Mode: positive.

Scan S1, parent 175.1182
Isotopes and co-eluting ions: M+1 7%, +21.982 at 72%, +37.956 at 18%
mz 60.056 intens 5654
mz 70.066 intens 5961 C4H8N+
mz 72.081 intens 476 C4H10N+
mz 84.081 intens 187
mz 112.087 intens 603 C5H10N3+ loss of CH5NO2
mz 116.070 intens 5410 C5H10NO2+ loss of CH5N3
mz 130.097 intens 2058 C5H12N3O+ loss of CH3NO
mz 157.108 intens 368 C6H13N4O+ loss of H2O
mz 158.092 intens 2015 C6H12N3O2+ loss of NH3
mz 175.118 intens 9999 C6H15N4O2+ (precursor)
ID: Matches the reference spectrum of Arginine. Formula C6H14N4O2, ion [M+H]+, structure C(N)(CCCNC(=N)N)C(=O)O. No standard was run, so an isomer is possible. It comes off at 1.3 min. Collision energy 30.

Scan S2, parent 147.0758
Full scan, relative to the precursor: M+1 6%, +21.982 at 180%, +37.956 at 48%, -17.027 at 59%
mz 84.045 intens 9999 C4H6NO+ loss of CH5NO2
mz 101.071 intens 628 C4H9N2O+ loss of CH2O2
mz 102.055 intens 912 C4H8NO2+ loss of CH3NO
mz 130.049 intens 8012 C5H8NO3+ loss of NH3
mz 131.053 intens 433
mz 147.076 intens 536 C5H11N2O3+ (precursor)
ID: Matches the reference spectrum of Glutamine. Formula C5H10N2O3, ion [M+H]+, structure N=C(O)CCC(N)C(=O)O. It comes off at 1.3 min. Collision energy 30.

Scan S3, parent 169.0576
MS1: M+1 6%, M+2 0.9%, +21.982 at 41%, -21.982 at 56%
mz 124.036 intens 490 C4H7NNaO2+ loss of CH3NO
mz 124.087 intens 550
mz 151.047 intens 9999 C5H8N2NaO2+ loss of H2O
mz 152.031 intens 4760 C5H7NNaO3+ loss of NH3
mz 169.058 intens 1780 C5H10N2NaO3+ (precursor)
ID: Glutamine, NC(=O)CCC(N)C(=O)O; C5H10N2O3, [M+Na]+. No standard was run. It comes off at 1.3 min. Collision energy 30.
Possible structures for C5H10N2O3 [M+Na]+ (probability): Glutamine, NC(=O)CCC(N)C(=O)O (0.94) | something else (0.06)

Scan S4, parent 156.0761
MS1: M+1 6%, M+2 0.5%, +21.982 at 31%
mz 95.061 intens 601 C5H7N2+ loss of CH3NO2
mz 110.071 intens 9999 C5H8N3+ histidine immonium
mz 111.075 intens 359
mz 156.076 intens 2719 C6H10N3O2+ (precursor)
ID: histidine, NC(Cc1c[nH]cn1)C(=O)O; C6H9N3O2, [M+H]+. No standard was run. Likely class: Carboxylic acids and derivatives. It comes off at 1.3 min. Collision energy 30.
Possible structures for C6H9N3O2 [M+H]+ (probability): histidine, NC(Cc1c[nH]cn1)C(=O)O (0.91) | something else (0.09)

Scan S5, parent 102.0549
mz 56.050 intens 648 C3H6N+ loss of CH2O2
mz 57.034 intens 1293 C3H5O+ loss of CH3NO
mz 57.071 intens 362
mz 60.045 intens 9999 C2H6NO+ loss of C2H2O
mz 71.050 intens 573
mz 74.060 intens 1291 C3H8NO+ loss of CO
mz 84.045 intens 805 C4H6NO+ loss of H2O
mz 84.960 intens 575
mz 85.029 intens 6977 C4H5O2+ loss of NH3
mz 102.055 intens 1649 C4H8NO2+ (precursor)
ID: The ion is C4H8NO2+. It comes off at 0.9 min. Collision energy 30.

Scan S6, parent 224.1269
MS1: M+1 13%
mz 58.066 intens 907 C3H8N+
mz 60.081 intens 618 C3H10N+
mz 79.055 intens 632 C6H7+
mz 81.070 intens 220 C6H9+
mz 91.055 intens 204 C7H7+
mz 93.070 intens 2068 C7H9+
mz 95.085 intens 306 C7H11+
mz 121.064 intens 1711 C8H9O+
mz 155.974 intens 1182
mz 156.982 intens 510
mz 165.054 intens 4030 C9H9O3+ loss of C3H9N
mz 166.057 intens 269
mz 174.992 intens 208
mz 177.956 intens 862
mz 200.971 intens 1852
mz 201.973 intens 181
mz 207.076 intens 287
mz 224.127 intens 9999 C12H18NO3+ (precursor)
ID: The ion is C12H18NO3+. It comes off at 0.9 min. Collision energy 30.

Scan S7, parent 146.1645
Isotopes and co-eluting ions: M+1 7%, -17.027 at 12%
mz 58.066 intens 640 C3H8N+ loss of C4H12N2
mz 72.081 intens 9999 C4H10N+ loss of C3H10N2
mz 73.084 intens 386
mz 75.092 intens 479 C3H11N2+ loss of C4H9N
mz 84.081 intens 2418
mz 112.112 intens 2817
mz 129.138 intens 1142 C7H17N2+ loss of NH3
mz 130.086 intens 740
mz 146.165 intens 842 C7H20N3+ (precursor)
ID: [M+H]+, C7H19N3, NCCCCNCCCN, spermidine [level 2]. It comes off at 1.2 min. Collision energy 30.

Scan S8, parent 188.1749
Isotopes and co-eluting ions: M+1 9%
mz 60.081 intens 348
mz 72.081 intens 9999 C4H10N+
mz 84.081 intens 768 C5H10N+
mz 100.076 intens 8075 C5H10NO+ loss of C4H12N2
mz 117.102 intens 1676 C5H13N2O+ loss of C4H9N
mz 130.086 intens 946
mz 171.148 intens 4067 C9H19N2O+ loss of NH3
mz 172.152 intens 308
mz 188.175 intens 3825 C9H22N3O+ (precursor)
ID: Neutral formula C9H21N3O ([M+H]+); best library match N1-Acetylspermidine, SMILES CC(=O)NCCCNCCCCN. A positional isomer or stereoisomer could give the same spectrum. It comes off at 1.3 min. Collision energy 30.

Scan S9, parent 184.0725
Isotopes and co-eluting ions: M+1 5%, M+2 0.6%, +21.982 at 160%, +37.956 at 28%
mz 60.081 intens 818 C3H10N+ protonated trimethylamine
mz 86.097 intens 3469 C5H12N+ loss of H3PO4
mz 87.100 intens 122
mz 124.999 intens 2220 C2H6O4P+ loss of C3H9N
mz 184.073 intens 9999 C5H15NO4P+ (precursor)
ID: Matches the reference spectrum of Phosphocholine. Formula C5H15NO4P, ion [M]+, structure C[N+](C)(C)CCOP(=O)(O)O. It comes off at 1.3 min. Collision energy 30.

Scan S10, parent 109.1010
mz 53.039 intens 1495 C4H5+ loss of C4H8
mz 55.055 intens 722 C4H7+ loss of C4H6
mz 65.039 intens 522 C5H5+ loss of C3H8
mz 67.055 intens 9999 C5H7+ loss of C3H6
mz 68.050 intens 817
mz 68.058 intens 318
mz 69.070 intens 374
mz 72.937 intens 342
mz 79.054 intens 981 C6H7+ loss of C2H6
mz 81.034 intens 4148
mz 81.070 intens 3401 C6H9+ loss of C2H4
mz 82.065 intens 2868
mz 90.903 intens 754
mz 92.050 intens 437
mz 107.085 intens 364
mz 109.101 intens 6581 C8H13+ (precursor)
ID: The ion is C8H13+. It comes off at 0.9 min. Collision energy 30.

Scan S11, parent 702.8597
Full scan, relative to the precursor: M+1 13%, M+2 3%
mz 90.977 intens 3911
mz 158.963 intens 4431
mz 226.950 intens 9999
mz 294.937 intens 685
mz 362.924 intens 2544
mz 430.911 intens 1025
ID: Not annotated. It comes off at 1.1 min. Collision energy 30.

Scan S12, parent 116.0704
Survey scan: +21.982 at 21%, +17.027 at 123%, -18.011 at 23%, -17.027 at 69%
mz 60.045 intens 478 C2H6NO+ loss of C3H4O
mz 69.983 intens 315
mz 70.066 intens 9999 C4H8N+ loss of CH2O2
mz 71.050 intens 353
mz 71.069 intens 402
mz 74.938 intens 523
mz 87.993 intens 468
mz 88.990 intens 652
mz 106.004 intens 1542
mz 107.001 intens 1532
mz 116.070 intens 2834 C5H10NO2+ (precursor)
ID: C5H10NO2+; most likely C5H9NO2 as [M+H]+. No structure assigned. It comes off at 1.1 min. Collision energy 30.
Possible structures for C5H9NO2 [M+H]+ (probability): Proline, O=C(O)C1CCCN1 (0.26) | 2-(prop-1-enylamino)acetic acid, CC=CNCC(=O)O (0.05) | 2-aminopent-3-enoic acid, CC=CC(N)C(=O)O (0.04) | pyrrolidin-2-yl formate, O=COC1CCCN1 (0.03) | something else (0.62)

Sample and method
Organism or sample type: Homo sapiens
Treatment: nicotinamide 10 mM for 6 h, then pyruvate deprivation
Genotype: SIRT3 knockdown (shSIRT3)
Time: 72 h pyruvate deprivation
Material: colorectal cancer cells
Strain: RKO
Method: positive mode, HSS T3 reversed phase
Data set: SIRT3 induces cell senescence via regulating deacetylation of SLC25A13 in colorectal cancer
